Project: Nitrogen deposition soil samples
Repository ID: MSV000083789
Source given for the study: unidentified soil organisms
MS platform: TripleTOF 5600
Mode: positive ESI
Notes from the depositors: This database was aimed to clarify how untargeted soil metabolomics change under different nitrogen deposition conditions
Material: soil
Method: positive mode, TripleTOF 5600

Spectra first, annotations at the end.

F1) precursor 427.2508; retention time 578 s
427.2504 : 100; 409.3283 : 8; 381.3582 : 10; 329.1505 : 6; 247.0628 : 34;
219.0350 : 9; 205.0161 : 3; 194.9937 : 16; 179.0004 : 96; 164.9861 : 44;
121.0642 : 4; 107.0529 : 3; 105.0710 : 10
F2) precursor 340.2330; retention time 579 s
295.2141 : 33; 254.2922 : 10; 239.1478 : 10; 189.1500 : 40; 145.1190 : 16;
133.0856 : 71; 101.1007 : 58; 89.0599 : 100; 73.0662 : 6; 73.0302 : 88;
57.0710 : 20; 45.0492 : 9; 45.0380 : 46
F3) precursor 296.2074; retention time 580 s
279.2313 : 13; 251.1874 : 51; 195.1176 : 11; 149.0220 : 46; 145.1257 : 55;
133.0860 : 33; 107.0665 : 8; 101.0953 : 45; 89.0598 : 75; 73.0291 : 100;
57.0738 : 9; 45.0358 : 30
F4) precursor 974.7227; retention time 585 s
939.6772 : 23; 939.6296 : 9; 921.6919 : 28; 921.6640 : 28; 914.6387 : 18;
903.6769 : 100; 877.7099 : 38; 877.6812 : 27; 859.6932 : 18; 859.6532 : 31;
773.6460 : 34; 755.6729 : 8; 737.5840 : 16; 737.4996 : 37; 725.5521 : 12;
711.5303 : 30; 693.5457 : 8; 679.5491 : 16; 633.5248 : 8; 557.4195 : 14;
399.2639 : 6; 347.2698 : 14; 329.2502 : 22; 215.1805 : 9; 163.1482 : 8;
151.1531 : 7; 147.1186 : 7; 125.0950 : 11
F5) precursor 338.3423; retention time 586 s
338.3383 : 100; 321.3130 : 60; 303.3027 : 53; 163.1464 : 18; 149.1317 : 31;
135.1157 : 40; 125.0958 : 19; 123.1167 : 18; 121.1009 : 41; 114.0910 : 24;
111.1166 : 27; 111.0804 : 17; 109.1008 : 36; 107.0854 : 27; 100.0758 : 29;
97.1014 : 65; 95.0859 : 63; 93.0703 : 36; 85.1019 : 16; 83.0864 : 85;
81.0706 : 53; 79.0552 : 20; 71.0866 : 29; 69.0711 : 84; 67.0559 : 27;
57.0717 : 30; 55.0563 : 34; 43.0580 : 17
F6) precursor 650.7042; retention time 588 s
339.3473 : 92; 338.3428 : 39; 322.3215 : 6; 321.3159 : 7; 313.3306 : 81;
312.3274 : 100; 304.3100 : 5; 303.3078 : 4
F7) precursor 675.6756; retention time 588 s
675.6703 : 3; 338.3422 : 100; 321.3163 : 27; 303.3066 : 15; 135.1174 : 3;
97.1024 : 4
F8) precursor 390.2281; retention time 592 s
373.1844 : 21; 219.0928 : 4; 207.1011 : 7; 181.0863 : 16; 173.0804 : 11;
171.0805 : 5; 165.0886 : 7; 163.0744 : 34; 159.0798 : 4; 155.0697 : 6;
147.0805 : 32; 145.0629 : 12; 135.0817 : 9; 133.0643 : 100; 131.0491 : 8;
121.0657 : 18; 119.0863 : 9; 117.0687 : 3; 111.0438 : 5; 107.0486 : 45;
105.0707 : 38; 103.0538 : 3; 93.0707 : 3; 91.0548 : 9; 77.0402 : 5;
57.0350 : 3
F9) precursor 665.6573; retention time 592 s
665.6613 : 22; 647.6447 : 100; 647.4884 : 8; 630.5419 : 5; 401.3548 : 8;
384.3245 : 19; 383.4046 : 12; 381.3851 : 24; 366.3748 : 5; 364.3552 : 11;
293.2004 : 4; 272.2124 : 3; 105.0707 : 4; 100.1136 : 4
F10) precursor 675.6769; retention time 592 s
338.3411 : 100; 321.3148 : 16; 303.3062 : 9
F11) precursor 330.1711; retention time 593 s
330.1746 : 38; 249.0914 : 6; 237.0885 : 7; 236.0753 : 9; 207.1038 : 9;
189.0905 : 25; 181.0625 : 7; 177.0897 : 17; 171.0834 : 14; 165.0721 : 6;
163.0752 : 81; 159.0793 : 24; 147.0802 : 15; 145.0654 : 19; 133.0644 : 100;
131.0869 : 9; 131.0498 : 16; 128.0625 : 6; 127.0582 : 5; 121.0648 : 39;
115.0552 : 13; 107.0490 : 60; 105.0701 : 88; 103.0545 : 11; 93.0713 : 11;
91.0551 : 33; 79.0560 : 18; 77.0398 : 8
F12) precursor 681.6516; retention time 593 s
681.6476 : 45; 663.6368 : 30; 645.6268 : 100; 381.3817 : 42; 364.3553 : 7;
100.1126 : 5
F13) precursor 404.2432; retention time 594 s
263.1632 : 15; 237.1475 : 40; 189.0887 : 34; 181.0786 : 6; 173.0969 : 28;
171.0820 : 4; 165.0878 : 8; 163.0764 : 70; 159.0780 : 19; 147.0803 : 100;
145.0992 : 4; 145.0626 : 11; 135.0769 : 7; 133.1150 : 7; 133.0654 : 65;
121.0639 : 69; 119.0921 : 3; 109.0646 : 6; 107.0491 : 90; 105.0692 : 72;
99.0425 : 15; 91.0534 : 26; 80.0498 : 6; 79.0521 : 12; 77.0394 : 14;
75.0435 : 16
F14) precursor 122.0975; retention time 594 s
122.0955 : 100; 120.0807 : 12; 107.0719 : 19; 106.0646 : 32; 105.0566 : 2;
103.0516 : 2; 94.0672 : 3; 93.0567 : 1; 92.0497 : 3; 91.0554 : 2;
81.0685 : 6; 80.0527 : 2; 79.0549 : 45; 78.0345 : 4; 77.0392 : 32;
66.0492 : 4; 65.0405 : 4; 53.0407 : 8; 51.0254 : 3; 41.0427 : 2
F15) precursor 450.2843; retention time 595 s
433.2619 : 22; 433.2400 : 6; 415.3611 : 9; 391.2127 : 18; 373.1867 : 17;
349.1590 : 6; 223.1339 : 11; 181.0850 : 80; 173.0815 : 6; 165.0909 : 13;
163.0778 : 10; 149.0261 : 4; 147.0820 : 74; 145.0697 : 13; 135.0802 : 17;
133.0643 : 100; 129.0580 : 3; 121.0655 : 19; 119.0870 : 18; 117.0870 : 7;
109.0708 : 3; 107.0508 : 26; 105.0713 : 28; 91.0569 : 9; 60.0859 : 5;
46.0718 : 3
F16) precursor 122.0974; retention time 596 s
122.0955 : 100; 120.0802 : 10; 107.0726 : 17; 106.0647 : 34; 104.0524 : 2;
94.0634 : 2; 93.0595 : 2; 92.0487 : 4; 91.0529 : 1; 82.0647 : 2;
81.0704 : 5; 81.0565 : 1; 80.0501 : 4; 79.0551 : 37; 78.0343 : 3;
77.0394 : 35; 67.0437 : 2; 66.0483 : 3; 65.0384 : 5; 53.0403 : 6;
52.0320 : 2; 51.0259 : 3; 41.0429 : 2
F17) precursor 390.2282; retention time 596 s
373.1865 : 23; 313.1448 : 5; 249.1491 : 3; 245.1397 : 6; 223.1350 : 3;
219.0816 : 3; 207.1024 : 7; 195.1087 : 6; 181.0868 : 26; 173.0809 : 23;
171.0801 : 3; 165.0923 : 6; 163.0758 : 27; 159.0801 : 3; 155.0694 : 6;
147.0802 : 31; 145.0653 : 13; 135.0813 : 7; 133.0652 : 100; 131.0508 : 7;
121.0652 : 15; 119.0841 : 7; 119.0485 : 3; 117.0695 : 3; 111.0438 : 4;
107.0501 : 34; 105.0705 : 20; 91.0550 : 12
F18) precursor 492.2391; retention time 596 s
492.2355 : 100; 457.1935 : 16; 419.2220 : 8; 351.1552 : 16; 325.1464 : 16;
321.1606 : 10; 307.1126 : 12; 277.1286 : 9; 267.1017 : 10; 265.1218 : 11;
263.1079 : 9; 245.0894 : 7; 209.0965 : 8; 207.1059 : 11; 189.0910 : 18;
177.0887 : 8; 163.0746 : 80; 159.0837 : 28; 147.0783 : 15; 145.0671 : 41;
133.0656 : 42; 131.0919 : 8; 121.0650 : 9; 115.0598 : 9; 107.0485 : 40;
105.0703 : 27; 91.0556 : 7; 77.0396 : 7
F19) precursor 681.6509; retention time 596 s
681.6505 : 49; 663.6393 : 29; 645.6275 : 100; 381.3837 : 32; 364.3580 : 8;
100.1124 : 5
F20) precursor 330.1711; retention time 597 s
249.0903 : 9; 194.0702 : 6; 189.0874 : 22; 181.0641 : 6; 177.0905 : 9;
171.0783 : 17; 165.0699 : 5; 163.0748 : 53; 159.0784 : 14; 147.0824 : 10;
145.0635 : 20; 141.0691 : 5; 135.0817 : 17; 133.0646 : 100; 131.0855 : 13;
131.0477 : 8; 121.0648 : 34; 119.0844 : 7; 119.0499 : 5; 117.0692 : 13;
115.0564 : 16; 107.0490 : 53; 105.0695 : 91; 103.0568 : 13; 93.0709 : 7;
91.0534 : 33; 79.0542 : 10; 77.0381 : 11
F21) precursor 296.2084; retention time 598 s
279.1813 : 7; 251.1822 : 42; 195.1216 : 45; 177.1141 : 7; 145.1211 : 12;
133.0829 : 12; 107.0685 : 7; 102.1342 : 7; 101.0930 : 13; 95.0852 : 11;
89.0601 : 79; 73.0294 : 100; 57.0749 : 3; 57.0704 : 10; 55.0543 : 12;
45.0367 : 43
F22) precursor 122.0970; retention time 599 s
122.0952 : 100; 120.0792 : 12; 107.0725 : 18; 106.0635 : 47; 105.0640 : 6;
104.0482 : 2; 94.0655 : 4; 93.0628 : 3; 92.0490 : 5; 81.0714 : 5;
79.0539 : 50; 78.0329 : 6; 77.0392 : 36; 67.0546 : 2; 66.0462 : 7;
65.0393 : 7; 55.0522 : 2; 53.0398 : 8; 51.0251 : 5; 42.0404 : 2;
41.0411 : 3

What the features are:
F1 (427.2508): No annotation.
F2 (340.2330): Likely formula C15H30O7 ([M+NH4]+, ion C15H34NO7+).
Ranked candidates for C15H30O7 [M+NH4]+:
- CCCCOCCOCCOCCOCCOCCOC=O (in silico), p=23%
- not listed, p=77%
Peak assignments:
- 295.2141: C14H31O6+ (CH3NO lost)
- 239.1478: C10H23O6+
- 189.1500: C10H21O3+
- 133.0856: C6H13O3+
- 89.0599: C4H9O2+
- 73.0662: C4H9O+
- 57.0710: C4H9+
F3 (296.2074): Likely formula C13H26O6 ([M+NH4]+, ion C13H30NO6+). (p = 0.91).
Ranked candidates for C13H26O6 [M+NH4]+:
- CCCCOCCOCCOCCOCCOC=O (in silico), p=22%
- not listed, p=78%
Peak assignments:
- 251.1874: C12H27O5+ (CH3NO lost)
- 133.0860: C6H13O3+
- 101.0953: C6H13O+
- 89.0598: C4H9O2+
- 73.0291: C3H5O2+
F4 (974.7227): Unassigned.
F5 (338.3423): The ion is C22H44NO+. Class: Fatty Acyls. (p = 1.00).
Peak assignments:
- 338.3383: C22H44NO+ precursor
- 321.3130: C22H41O+ (NH3 lost)
- 303.3027: C22H39+ (H2O + NH3 lost)
- 149.1317: C11H17+
- 135.1157: C10H15+
- 125.0958: C8H13O+
- 123.1167: C9H15+
- 121.1009: C9H13+
- 114.0910: C6H12NO+
- 111.1166: C8H15+
- 111.0804: C7H11O+
- 109.1008: C8H13+
- 107.0854: C8H11+
- 100.0758: C5H10NO+
- 97.1014: C7H13+
- 95.0859: C7H11+
- 93.0703: C7H9+
- 85.1019: C6H13+
- 83.0864: C6H11+
- 81.0706: C6H9+
- 79.0552: C6H7+
- 71.0866: C5H11+
- 69.0711: C5H9+
F6 (650.7042): No confident match or formula.
F7 (675.6756): The ion is C44H87N2O2+.
Peak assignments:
- 675.6703: C44H87N2O2+ precursor
- 338.3422: C22H44NO+
- 321.3163: C22H41O+
- 303.3066: C22H39+
F8 (390.2281): The ion is C22H32NO5+.
Peak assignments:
- 207.1011: C12H15O3+
- 181.0863: C10H13O3+
- 173.0804: C8H13O4+
- 171.0805: C12H11O+
- 163.0744: C10H11O2+
- 159.0798: C11H11O+
- 155.0697: C8H11O3+
- 147.0805: C10H11O+
- 135.0817: C9H11O+
- 133.0643: C9H9O+
- 131.0491: C9H7O+
- 121.0657: C8H9O+
- 119.0863: C9H11+
- 111.0438: C6H7O2+
- 107.0486: C7H7O+
- 105.0707: C8H9+
- 91.0548: C7H7+
- 77.0402: C6H5+
F9 (665.6573): Likely formula C42H84N2O3 ([M+H]+, ion C42H85N2O3+). Class: Fatty Acyls. (p = 0.97).
Ranked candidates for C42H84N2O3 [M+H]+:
- CCCCCCCCCCCCCCCCCC(=O)NCCCCCCNC(=O)CCCCCCCCCCC(O)CCCCCC (in silico), p=16%
- CCCCCCCCCCCCCCCCCC(=O)NCCCCCCNC(=O)CC(O)CCCCCCCCCCCCCCC (in silico), p=4%
- not listed, p=80%
Peak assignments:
- 665.6613: C42H85N2O3+ precursor
- 647.6447: C42H83N2O2+ (H2O lost)
- 381.3851: C24H49N2O+
- 366.3748: C24H48NO+
- 364.3552: C24H46NO+
- 100.1136: C6H14N+
F10 (675.6769): The ion is C44H87N2O2+.
Peak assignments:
- 338.3411: C22H44NO+
- 321.3148: C22H41O+
- 303.3062: C22H39+
F11 (330.1711): Formula C19H20O4, ion [M+NH4]+. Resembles 2,2`-{Methylenebis[(4,1-phenylene)oxymethylene]}bis(oxirane) (c1cc(OCC2CO2)ccc1Cc1ccc(OCC2CO2)cc1) but not peak for peak; possibly an isomer.
Peak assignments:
- 249.0914: C17H13O2+ (C2H11NO2 lost)
- 189.0905: C12H13O2+
- 163.0752: C10H11O2+
- 159.0793: C11H11O+
- 147.0802: C10H11O+
- 145.0654: C10H9O+
- 133.0644: C9H9O+
- 121.0648: C8H9O+
- 115.0552: C9H7+
- 107.0490: C7H7O+
- 103.0545: C8H7+
- 93.0713: C7H9+
- 91.0551: C7H7+
- 77.0398: C6H5+
F12 (681.6516): Likely formula C42H84N2O4 ([M+H]+, ion C42H85N2O4+). Class: Fatty Acyls.
Ranked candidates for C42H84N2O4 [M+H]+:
- CCCCCCC(O)CCCCCCCCCCC(=O)NCCCCCCNC(=O)CCCCCCCCCCC(O)CCCCCC, p=30%
- CCCCCCCCC(O)CCCCCCCCC(=O)NCCCCCCNC(=O)CCCCCCCCC(O)CCCCCCCC, p=5%
- not listed, p=65%
Peak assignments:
- 681.6476: C42H85N2O4+ precursor
- 663.6368: C42H83N2O3+ (H2O lost)
- 645.6268: C42H81N2O2+ (2 H2O lost)
- 381.3817: C24H49N2O+
- 364.3553: C24H46NO+
- 100.1126: C6H14N+
F13 (404.2432): The ion is C23H34NO5+.
Peak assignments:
- 263.1632: C16H23O3+
- 237.1475: C14H21O3+
- 173.0969: C12H13O+
- 171.0820: C12H11O+
- 163.0764: C10H11O2+
- 147.0803: C10H11O+
- 133.0654: C9H9O+
- 121.0639: C8H9O+
- 109.0646: C7H9O+
- 107.0491: C7H7O+
- 105.0692: C8H9+
- 99.0425: C5H7O2+
- 91.0534: C7H7+
- 80.0498: C5H6N+
- 77.0394: C6H5+
- 75.0435: C3H7O2+
F14 (122.0975): Likely formula C8H11N ([M+H]+, ion C8H12N+). Class: Pyridines and derivatives. (p = 0.99).
Ranked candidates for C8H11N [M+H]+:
- 2,4,6-Trimethylpyridine, Cc1cc(C)nc(C)c1, p=15%
- 2,3,6-trimethylpyridine, Cc1ccc(C)c(C)n1, p=6%
- 2,3,5-Trimethylpyridine, Cc1cnc(C)c(C)c1, p=4%
- not listed, p=75%
Peak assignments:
- 122.0955: C8H12N+ precursor
- 106.0646: C7H8N+ (CH4 lost)
- 92.0497: C6H6N+ (C2H6 lost)
- 81.0685: C6H9+ (C2H3N lost)
- 79.0549: C6H7+ (C2H5N lost)
- 78.0345: C5H4N+ (C3H8 lost)
- 77.0392: C6H5+ (C2H7N lost)
F15 (450.2843): Likely formula C25H36O6 ([M+NH4]+, ion C25H40NO6+). Class: Benzene and substituted derivatives. (p = 0.99).
Peak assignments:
- 433.2619: C25H37O6+ (NH3 lost)
- 391.2127: C22H31O6+ (C3H9N lost)
- 223.1339: C13H19O3+
- 181.0850: C10H13O3+
- 173.0815: C8H13O4+
- 165.0909: C10H13O2+
- 147.0820: C10H11O+
- 135.0802: C9H11O+
- 133.0643: C9H9O+
- 121.0655: C8H9O+
- 119.0870: C9H11+
- 105.0713: C8H9+
F16 (122.0974): The ion is C8H12N+. Class: Pyridines and derivatives.
Peak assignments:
- 122.0955: C8H12N+ precursor
- 106.0647: C7H8N+ (CH4 lost)
- 92.0487: C6H6N+ (C2H6 lost)
- 82.0647: C5H8N+ (C3H4 lost)
- 81.0704: C6H9+ (C2H3N lost)
- 80.0501: C5H6N+ (C3H6 lost)
- 79.0551: C6H7+ (C2H5N lost)
- 78.0343: C5H4N+ (C3H8 lost)
- 77.0394: C6H5+ (C2H7N lost)
- 65.0384: C5H5+ (C3H7N lost)
F17 (390.2282): The ion is C22H32NO5+. (p = 0.99).
Peak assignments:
- 313.1448: C19H21O4+ (C3H11NO lost)
- 245.1397: C12H21O5+
- 207.1024: C12H15O3+
- 181.0868: C10H13O3+
- 173.0809: C8H13O4+
- 165.0923: C10H13O2+
- 163.0758: C10H11O2+
- 155.0694: C8H11O3+
- 147.0802: C10H11O+
- 145.0653: C10H9O+
- 135.0813: C9H11O+
- 133.0652: C9H9O+
- 131.0508: C9H7O+
- 121.0652: C8H9O+
- 119.0841: C9H11+
- 111.0438: C6H7O2+
- 107.0501: C7H7O+
- 105.0705: C8H9+
- 91.0550: C7H7+
F18 (492.2391): The ion is C29H34NO6+. (p = 0.99).
Peak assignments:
- 492.2355: C29H34NO6+ precursor
- 419.2220: C27H31O4+ (C2H3NO2 lost)
- 267.1017: C17H15O3+
- 265.1218: C18H17O2+
- 263.1079: C18H15O2+
- 209.0965: C15H13O+
- 189.0910: C12H13O2+
- 163.0746: C10H11O2+
- 133.0656: C9H9O+
- 121.0650: C8H9O+
- 107.0485: C7H7O+
- 105.0703: C8H9+
- 91.0556: C7H7+
- 77.0396: C6H5+
F19 (681.6509): Likely formula C42H84N2O4 ([M+H]+, ion C42H85N2O4+). Class: Fatty Acyls.
Ranked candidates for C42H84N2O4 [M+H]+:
- CCCCCCC(O)CCCCCCCCCCC(=O)NCCCCCCNC(=O)CCCCCCCCCCC(O)CCCCCC, p=30%
- CCCCCCCCC(O)CCCCCCCCC(=O)NCCCCCCNC(=O)CCCCCCCCC(O)CCCCCCCC, p=5%
- not listed, p=65%
Peak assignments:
- 681.6505: C42H85N2O4+ precursor
- 663.6393: C42H83N2O3+ (H2O lost)
- 645.6275: C42H81N2O2+ (2 H2O lost)
- 381.3837: C24H49N2O+
- 364.3580: C24H46NO+
- 100.1124: C6H14N+
F20 (330.1711): Tentative: 2,2`-{Methylenebis[(4,1-phenylene)oxymethylene]}bis(oxirane) (C19H20O4, [M+NH4]+), c1cc(OCC2CO2)ccc1Cc1ccc(OCC2CO2)cc1, or a close isomer.
Peak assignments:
- 249.0903: C17H13O2+ (C2H11NO2 lost)
- 181.0641: C13H9O+
- 165.0699: C13H9+
- 163.0748: C10H11O2+
- 145.0635: C10H9O+
- 141.0691: C11H9+
- 133.0646: C9H9O+
- 121.0648: C8H9O+
- 119.0844: C9H11+
- 117.0692: C9H9+
- 107.0490: C7H7O+
- 93.0709: C7H9+
- 91.0534: C7H7+
- 79.0542: C6H7+
- 77.0381: C6H5+
F21 (296.2084): Likely formula C13H26O6 ([M+NH4]+, ion C13H30NO6+). (p = 0.91).
Ranked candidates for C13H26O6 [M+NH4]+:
- CCCCOCCOCCOCCOCCOC=O (in silico), p=22%
- not listed, p=78%
Peak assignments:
- 279.1813: C13H27O6+ (NH3 lost)
- 195.1216: C8H19O5+
- 145.1211: C8H17O2+
- 95.0852: C7H11+
- 89.0601: C4H9O2+
- 73.0294: C3H5O2+
- 57.0704: C4H9+
- 55.0543: C4H7+
F22 (122.0970): Likely formula C8H11N ([M+H]+, ion C8H12N+). Class: Pyridines and derivatives.
Ranked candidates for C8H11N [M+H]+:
- 2,4,6-Trimethylpyridine, Cc1cc(C)nc(C)c1, p=15%
- 2,3,6-trimethylpyridine, Cc1ccc(C)c(C)n1, p=6%
- 2,3,5-Trimethylpyridine, Cc1cnc(C)c(C)c1, p=4%
- not listed, p=75%
Peak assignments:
- 122.0952: C8H12N+ precursor
- 94.0655: C6H8N+ (C2H4 lost)
- 92.0490: C6H6N+ (C2H6 lost)
- 81.0714: C6H9+ (C2H3N lost)
- 79.0539: C6H7+ (C2H5N lost)
- 78.0329: C5H4N+ (C3H8 lost)
- 77.0392: C6H5+ (C2H7N lost)
- 65.0393: C5H5+ (C3H7N lost)
- 53.0398: C4H5+ (C4H7N lost)
